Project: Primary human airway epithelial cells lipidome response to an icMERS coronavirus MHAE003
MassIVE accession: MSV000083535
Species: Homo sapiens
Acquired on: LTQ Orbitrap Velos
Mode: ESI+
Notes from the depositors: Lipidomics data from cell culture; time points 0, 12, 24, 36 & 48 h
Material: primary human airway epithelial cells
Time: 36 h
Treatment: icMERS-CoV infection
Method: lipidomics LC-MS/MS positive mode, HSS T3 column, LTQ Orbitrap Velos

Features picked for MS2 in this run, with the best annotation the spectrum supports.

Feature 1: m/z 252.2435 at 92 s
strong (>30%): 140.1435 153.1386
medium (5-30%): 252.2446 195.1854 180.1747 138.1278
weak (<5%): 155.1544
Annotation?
C15H30N3+; most likely C15H29N3 as [M+H]+. No structure assigned. Confidence 0.98.
Peaks: 252.2446 = precursor; 195.1854 = C12H23N2+; 180.1747 = C12H22N+; 155.1544 = C9H19N2+; 153.1386 = C9H17N2+; 140.1435 = C9H18N+; 138.1278 = C9H16N+

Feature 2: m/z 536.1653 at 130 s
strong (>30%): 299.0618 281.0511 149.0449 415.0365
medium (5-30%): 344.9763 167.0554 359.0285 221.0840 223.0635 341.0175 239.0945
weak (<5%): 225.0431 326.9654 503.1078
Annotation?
Unknown.

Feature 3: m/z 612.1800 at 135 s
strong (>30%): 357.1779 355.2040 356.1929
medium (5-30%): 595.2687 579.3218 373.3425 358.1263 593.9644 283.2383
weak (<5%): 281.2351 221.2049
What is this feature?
Unknown.

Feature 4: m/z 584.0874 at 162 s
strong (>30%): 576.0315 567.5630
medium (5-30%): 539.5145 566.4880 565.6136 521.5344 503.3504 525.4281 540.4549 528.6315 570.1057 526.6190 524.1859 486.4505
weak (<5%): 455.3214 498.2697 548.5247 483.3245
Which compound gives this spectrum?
No confident match or formula.

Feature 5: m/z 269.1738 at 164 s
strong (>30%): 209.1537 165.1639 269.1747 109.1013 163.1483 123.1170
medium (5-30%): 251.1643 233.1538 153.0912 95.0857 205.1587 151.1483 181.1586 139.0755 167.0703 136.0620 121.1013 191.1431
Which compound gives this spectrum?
Composition C15H25O4+; not identified further. Confidence 0.99.
Peaks: 269.1747 = precursor; 251.1643 = C15H23O3+; 233.1538 = C15H21O2+; 209.1537 = C13H21O2+; 205.1587 = C14H21O+; 191.1431 = C13H19O+; 181.1586 = C12H21O+; 167.0703 = C9H11O3+; 165.1639 = C12H21+; 163.1483 = C12H19+; 153.0912 = C9H13O2+; 151.1483 = C11H19+; 139.0755 = C8H11O2+; 123.1170 = C9H15+; 121.1013 = C9H13+; 109.1013 = C8H13+; 95.0857 = C7H11+

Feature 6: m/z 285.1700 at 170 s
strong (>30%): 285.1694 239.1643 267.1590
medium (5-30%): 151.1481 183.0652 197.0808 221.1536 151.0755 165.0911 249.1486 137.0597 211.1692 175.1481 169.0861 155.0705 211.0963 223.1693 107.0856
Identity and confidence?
C15H25O5+; most likely C15H24O5 as [M+H]+. No structure assigned. Confidence 0.95.
Peaks: 285.1694 = precursor; 267.1590 = C15H23O4+; 249.1486 = C15H21O3+; 239.1643 = C14H23O3+; 223.1693 = C14H23O2+; 221.1536 = C14H21O2+; 211.1692 = C13H23O2+; 211.0963 = C11H15O4+; 197.0808 = C10H13O4+; 183.0652 = C9H11O4+; 175.1481 = C13H19+; 169.0861 = C9H13O3+; 165.0911 = C10H13O2+; 155.0705 = C8H11O3+; 151.1481 = C11H19+; 151.0755 = C9H11O2+; 137.0597 = C8H9O2+; 107.0856 = C8H11+

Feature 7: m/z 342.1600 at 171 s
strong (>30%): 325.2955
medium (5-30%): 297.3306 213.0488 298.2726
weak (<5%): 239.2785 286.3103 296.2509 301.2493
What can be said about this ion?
Unknown.

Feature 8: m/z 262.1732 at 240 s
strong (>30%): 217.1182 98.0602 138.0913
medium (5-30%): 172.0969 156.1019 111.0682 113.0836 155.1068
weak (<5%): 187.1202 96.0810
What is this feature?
Unknown.

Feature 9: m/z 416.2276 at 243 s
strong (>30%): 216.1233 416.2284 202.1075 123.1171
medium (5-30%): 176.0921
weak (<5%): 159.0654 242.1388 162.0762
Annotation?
C20H34NO8+; most likely C20H33NO8 as [M+H]+. No structure assigned. Confidence 0.96.
Structure candidates for C20H33NO8 [M+H]+, most likely first: COC(=O)CCC(=O)OCCN1C(C)(C)CC(OC(=O)CCC(=O)O)CC1(C)C (in silico): 17%; something else: 83%
Peaks: 416.2284 = precursor; 242.1388 = C12H20NO4+; 216.1233 = C10H18NO4+; 202.1075 = C9H16NO4+; 176.0921 = C7H14NO4+; 159.0654 = C7H11O4+; 123.1171 = C9H15+

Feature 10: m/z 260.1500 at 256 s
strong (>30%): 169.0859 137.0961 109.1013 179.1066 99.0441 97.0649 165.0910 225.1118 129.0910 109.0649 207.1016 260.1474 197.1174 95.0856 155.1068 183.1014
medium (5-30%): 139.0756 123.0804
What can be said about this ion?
Composition C12H22NO5+; not identified further. Confidence 1.00.
Peaks: 260.1474 = precursor; 225.1118 = C12H17O4+; 207.1016 = C12H15O3+; 197.1174 = C11H17O3+; 183.1014 = C10H15O3+; 179.1066 = C11H15O2+; 169.0859 = C9H13O3+; 165.0910 = C10H13O2+; 155.1068 = C9H15O2+; 139.0756 = C8H11O2+; 137.0961 = C9H13O+; 129.0910 = C7H13O2+; 123.0804 = C8H11O+; 109.1013 = C8H13+; 109.0649 = C7H9O+; 99.0441 = C5H7O2+; 97.0649 = C6H9O+; 95.0856 = C7H11+

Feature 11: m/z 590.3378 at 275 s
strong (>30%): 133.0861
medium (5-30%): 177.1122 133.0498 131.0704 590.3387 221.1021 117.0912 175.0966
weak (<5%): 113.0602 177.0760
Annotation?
C25H52NO14+; most likely C25H48O14 as [M+NH4]+. No structure assigned. Confidence 0.96.
Structure candidates, most likely first: C=COCCOCCOCCOCCOCCOCCOCCOCCOCCOCCOCCOC(=O)O as [M+NH4]+ (in silico): 7%; NCCOCCOCCOCCOCCOCCOCCOCCOCCOCCOCCOCCOC(=O)O as [M+H]+: 6%; C=COC(=O)OCCOCCOCCOCCOCCOCCOCCOCCOCCOCCOCCO as [M+NH4]+ (in silico): 4%; something else: 83%
Peaks: 590.3387 = precursor; 221.1021 = C9H17O6+; 177.1122 = C8H17O4+; 175.0966 = C8H15O4+; 133.0861 = C6H13O3+; 133.0498 = C5H9O4+; 131.0704 = C6H11O3+; 117.0912 = C6H13O2+

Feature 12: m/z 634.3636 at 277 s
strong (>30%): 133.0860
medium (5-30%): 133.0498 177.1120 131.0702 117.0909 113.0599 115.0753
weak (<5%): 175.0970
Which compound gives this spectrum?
C27H56NO15+; most likely C27H52O15 as [M+NH4]+. No structure assigned. Confidence 0.87.
Structure candidates for C27H52O15 [M+NH4]+, most likely first: C=COCCOCCOCCOCCOCCOCCOCCOCCOCCOCCOCCOCCOC(=O)O (in silico): 9%; CC(=O)OCCOCCOCCOCCOCCOCCOCCOCCOCCOCCOCCOCCC(=O)O: 3%; C=COC(=O)OCCOCCOCCOCCOCCOCCOCCOCCOCCOCCOCCOCCO (in silico): 3%; something else: 85%
Peaks: 177.1120 = C8H17O4+; 133.0860 = C6H13O3+; 133.0498 = C5H9O4+; 131.0702 = C6H11O3+; 117.0909 = C6H13O2+; 115.0753 = C6H11O2+; 113.0599 = C6H9O2+

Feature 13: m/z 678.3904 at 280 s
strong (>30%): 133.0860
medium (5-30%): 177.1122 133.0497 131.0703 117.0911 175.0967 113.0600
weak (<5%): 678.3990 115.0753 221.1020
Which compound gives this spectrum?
C29H60NO16+; most likely C29H56O16 as [M+NH4]+. No structure assigned. Confidence 0.92.
Structure candidates for C29H56O16 [M+NH4]+, most likely first: C=COCCOCCOCCOCCOCCOCCOCCOCCOCCOCCOCCOCCOCCOC(=O)O (in silico): 7%; CC(C)(C)OC(=O)COCCOCCOCCOCCOCCOCCOCCOCCOCCOCCOCCOC(=O)O (in silico): 5%; something else: 88%
Peaks: 678.3990 = precursor; 177.1122 = C8H17O4+; 175.0967 = C8H15O4+; 133.0860 = C6H13O3+; 133.0497 = C5H9O4+; 131.0703 = C6H11O3+; 117.0911 = C6H13O2+; 115.0753 = C6H11O2+; 113.0600 = C6H9O2+

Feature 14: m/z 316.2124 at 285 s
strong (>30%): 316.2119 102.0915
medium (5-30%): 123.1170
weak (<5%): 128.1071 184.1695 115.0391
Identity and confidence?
C16H30NO5+; most likely C16H29NO5 as [M+H]+. No structure assigned. Confidence 0.90.
Structure candidates for C16H29NO5 [M+H]+, most likely first: COC(=O)CCC(=O)OCCN1C(C)(C)CC(O)CC1(C)C: 11%; CC1(C)CC(OC(=O)CCCC(=O)O)CC(C)(C)N1CCO (in silico): 3%; COC(=O)CCC(=O)OC1CC(C)(C)N(CCO)C(C)(C)C1 (in silico): 3%; something else: 83%
Peaks: 316.2119 = precursor; 184.1695 = C11H22NO+; 128.1071 = C7H14NO+; 123.1170 = C9H15+; 102.0915 = C5H12NO+

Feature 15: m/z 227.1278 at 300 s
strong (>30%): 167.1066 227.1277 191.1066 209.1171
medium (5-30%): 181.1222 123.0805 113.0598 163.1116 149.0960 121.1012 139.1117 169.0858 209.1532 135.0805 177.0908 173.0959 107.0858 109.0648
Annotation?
C12H19O4+; most likely C12H18O4 as [M+H]+. No structure assigned. Confidence 0.90.
Peaks: 227.1277 = precursor; 209.1171 = C12H17O3+; 191.1066 = C12H15O2+; 181.1222 = C11H17O2+; 177.0908 = C11H13O2+; 173.0959 = C12H13O+; 169.0858 = C9H13O3+; 167.1066 = C10H15O2+; 163.1116 = C11H15O+; 149.0960 = C10H13O+; 139.1117 = C9H15O+; 135.0805 = C9H11O+; 123.0805 = C8H11O+; 121.1012 = C9H13+; 113.0598 = C6H9O2+; 109.0648 = C7H9O+; 107.0858 = C8H11+

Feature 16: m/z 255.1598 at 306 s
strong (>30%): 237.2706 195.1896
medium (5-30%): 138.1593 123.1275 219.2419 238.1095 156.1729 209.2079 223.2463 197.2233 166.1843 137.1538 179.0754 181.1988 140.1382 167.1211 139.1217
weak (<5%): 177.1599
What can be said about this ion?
Not annotated.

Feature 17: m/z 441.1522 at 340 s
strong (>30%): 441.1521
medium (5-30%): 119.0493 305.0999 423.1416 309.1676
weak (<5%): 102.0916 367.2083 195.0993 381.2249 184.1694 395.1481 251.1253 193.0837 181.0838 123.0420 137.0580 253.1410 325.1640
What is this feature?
C22H26NaO8+; most likely C22H26O8 as [M+Na]+. No structure assigned. Confidence 0.92.
Structure candidates for C22H26O8 [M+Na]+, most likely first: Cc1ccc(C(=O)OCC(O)C(O)C(O)C(O)COC(=O)c2ccc(C)cc2)cc1 (in silico): 13%; O=C(Cc1ccccc1)OCC(O)C(O)C(O)C(O)COC(=O)Cc1ccccc1: 3%; something else: 84%
Peaks: 441.1521 = precursor; 423.1416 = C22H24NaO7+; 395.1481 = C21H24NaO6+; 251.1253 = C12H20NaO4+; 195.0993 = C9H16NaO3+; 193.0837 = C9H14NaO3+; 181.0838 = C8H14NaO3+; 137.0580 = C6H10NaO2+; 123.0420 = C5H8NaO2+; 119.0493 = C8H7O+

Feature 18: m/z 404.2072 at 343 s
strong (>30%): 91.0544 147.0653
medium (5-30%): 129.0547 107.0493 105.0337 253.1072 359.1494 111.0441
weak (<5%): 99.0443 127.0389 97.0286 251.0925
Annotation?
Composition C22H30NO6+; not identified further. Confidence 0.94.
Peaks: 359.1494 = C20H23O6+; 253.1072 = C13H17O5+; 147.0653 = C6H11O4+; 129.0547 = C6H9O3+; 127.0389 = C6H7O3+; 111.0441 = C6H7O2+; 107.0493 = C7H7O+; 105.0337 = C7H5O+; 99.0443 = C5H7O2+; 91.0544 = C7H7+

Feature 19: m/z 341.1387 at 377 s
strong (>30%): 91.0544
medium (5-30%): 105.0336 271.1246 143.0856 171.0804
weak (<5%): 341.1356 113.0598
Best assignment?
Composition C20H21O5+; not identified further. Confidence 1.00.
Structure candidates, most likely first: c1ccc(C2OCC3OCC4OC(c5ccccc5)OC4C3O2)cc1 as [M+H]+: 13%; c1ccc(C2OCC3OC4COC(c5ccccc5)OC4C3O2)cc1 as [M+H]+: 11%; OCC1OC(c2ccccc2)OC2C(CO)OC(c3ccccc3)OC12 as [M+H-H2O]+: 7%; c1ccc(C2OC3COC(c4ccccc4)OC3C(C3CO3)O2)cc1 as [M+H]+: 6%; O=C(OC1COC2C(OCc3ccccc3)COC12)c1ccccc1 as [M+H]+: 5%; something else: 58%
Peaks: 341.1356 = precursor; 171.0804 = C12H11O+; 143.0856 = C11H11+; 105.0336 = C7H5O+; 91.0544 = C7H7+

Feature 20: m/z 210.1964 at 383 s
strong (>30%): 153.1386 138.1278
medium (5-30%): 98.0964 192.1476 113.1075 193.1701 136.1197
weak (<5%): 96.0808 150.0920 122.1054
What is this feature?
C12H24N3+; most likely C12H23N3 as [M+H]+. No structure assigned. Confidence 0.82.
Peaks: 193.1701 = C12H21N2+; 153.1386 = C9H17N2+; 138.1278 = C9H16N+; 113.1075 = C6H13N2+; 98.0964 = C6H12N+; 96.0808 = C6H10N+

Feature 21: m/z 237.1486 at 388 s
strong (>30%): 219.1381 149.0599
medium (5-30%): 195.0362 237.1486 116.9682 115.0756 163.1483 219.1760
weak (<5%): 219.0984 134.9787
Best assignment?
C14H21O3+; most likely C14H20O3 as [M+H]+. No structure assigned. Confidence 1.00.
Peaks: 237.1486 = precursor; 219.1381 = C14H19O2+; 163.1483 = C12H19+; 149.0599 = C9H9O2+; 115.0756 = C6H11O2+

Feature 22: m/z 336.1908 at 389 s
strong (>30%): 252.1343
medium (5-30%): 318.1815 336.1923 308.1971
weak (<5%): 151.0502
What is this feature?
Best formula C17H25N3O4 as [M+H]+; not identified further.
Peaks: 336.1923 = precursor; 318.1815 = C17H24N3O3+; 308.1971 = C16H26N3O3+; 252.1343 = C12H18N3O3+

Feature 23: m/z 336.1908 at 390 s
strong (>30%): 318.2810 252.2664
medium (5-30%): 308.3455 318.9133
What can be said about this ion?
Unknown.

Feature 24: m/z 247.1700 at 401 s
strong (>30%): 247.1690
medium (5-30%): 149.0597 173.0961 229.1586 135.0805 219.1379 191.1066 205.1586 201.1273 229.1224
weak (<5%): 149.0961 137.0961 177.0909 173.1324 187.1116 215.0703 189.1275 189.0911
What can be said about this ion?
Composition C16H23O2+; not identified further. Confidence 0.92.
Peaks: 247.1690 = precursor; 229.1586 = C16H21O+; 219.1379 = C14H19O2+; 205.1586 = C14H21O+; 201.1273 = C14H17O+; 191.1066 = C12H15O2+; 189.1275 = C13H17O+; 189.0911 = C12H13O2+; 187.1116 = C13H15O+; 177.0909 = C11H13O2+; 173.1324 = C13H17+; 173.0961 = C12H13O+; 149.0961 = C10H13O+; 149.0597 = C9H9O2+; 137.0961 = C9H13O+; 135.0805 = C9H11O+

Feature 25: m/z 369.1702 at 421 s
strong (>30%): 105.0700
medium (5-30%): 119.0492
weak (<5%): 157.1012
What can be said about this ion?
Composition C22H25O5+; not identified further. Confidence 0.94.
Structure candidates, most likely first: Cc1ccc(C2OC3COC(c4ccc(C)cc4)OC3C(C(O)CO)O2)cc1 as [M+H-H2O]+: 30%; Cc1ccc(C2OCC3OC4COC(c5ccc(C)cc5)OC4C3O2)cc1 as [M+H]+ (in silico): 4%; Cc1ccc(C2OCC3OCC4OC(c5ccc(C)cc5)OC4C3O2)cc1 as [M+H]+ (in silico): 4%; something else: 62%
Peaks: 119.0492 = C8H7O+; 105.0700 = C8H9+

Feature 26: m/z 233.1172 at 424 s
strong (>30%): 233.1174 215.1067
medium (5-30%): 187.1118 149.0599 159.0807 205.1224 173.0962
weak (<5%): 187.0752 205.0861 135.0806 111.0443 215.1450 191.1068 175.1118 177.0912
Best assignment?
Composition C14H17O3+; not identified further. Confidence 0.99.
Peaks: 233.1174 = precursor; 215.1067 = C14H15O2+; 205.1224 = C13H17O2+; 205.0861 = C12H13O3+; 191.1068 = C12H15O2+; 187.1118 = C13H15O+; 187.0752 = C12H11O2+; 177.0912 = C11H13O2+; 175.1118 = C12H15O+; 173.0962 = C12H13O+; 159.0807 = C11H11O+; 149.0599 = C9H9O2+; 135.0806 = C9H11O+; 111.0443 = C6H7O2+

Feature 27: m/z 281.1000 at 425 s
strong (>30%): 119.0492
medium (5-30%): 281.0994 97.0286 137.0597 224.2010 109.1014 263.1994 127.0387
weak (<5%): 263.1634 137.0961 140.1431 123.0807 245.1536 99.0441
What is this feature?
Composition C14H17O6+; not identified further. Confidence 0.95.
Peaks: 281.0994 = precursor; 137.0961 = C9H13O+; 137.0597 = C8H9O2+; 127.0387 = C6H7O3+; 119.0492 = C8H7O+; 109.1014 = C8H13+; 97.0286 = C5H5O2+

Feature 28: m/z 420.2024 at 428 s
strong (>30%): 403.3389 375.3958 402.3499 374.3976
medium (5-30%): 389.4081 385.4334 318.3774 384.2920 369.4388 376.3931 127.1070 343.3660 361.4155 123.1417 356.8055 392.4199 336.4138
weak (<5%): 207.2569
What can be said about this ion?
No annotation.

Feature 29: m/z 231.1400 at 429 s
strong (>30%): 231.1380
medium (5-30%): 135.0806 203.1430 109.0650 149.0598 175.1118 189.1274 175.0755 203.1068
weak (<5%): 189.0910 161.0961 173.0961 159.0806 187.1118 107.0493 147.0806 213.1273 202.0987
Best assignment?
Composition C15H19O2+; not identified further. Confidence 0.99.
Peaks: 231.1380 = precursor; 213.1273 = C15H17O+; 203.1430 = C14H19O+; 203.1068 = C13H15O2+; 202.0987 = C13H14O2+•; 189.1274 = C13H17O+; 189.0910 = C12H13O2+; 187.1118 = C13H15O+; 175.1118 = C12H15O+; 175.0755 = C11H11O2+; 173.0961 = C12H13O+; 161.0961 = C11H13O+; 159.0806 = C11H11O+; 149.0598 = C9H9O2+; 147.0806 = C10H11O+; 135.0806 = C9H11O+; 109.0650 = C7H9O+; 107.0493 = C7H7O+
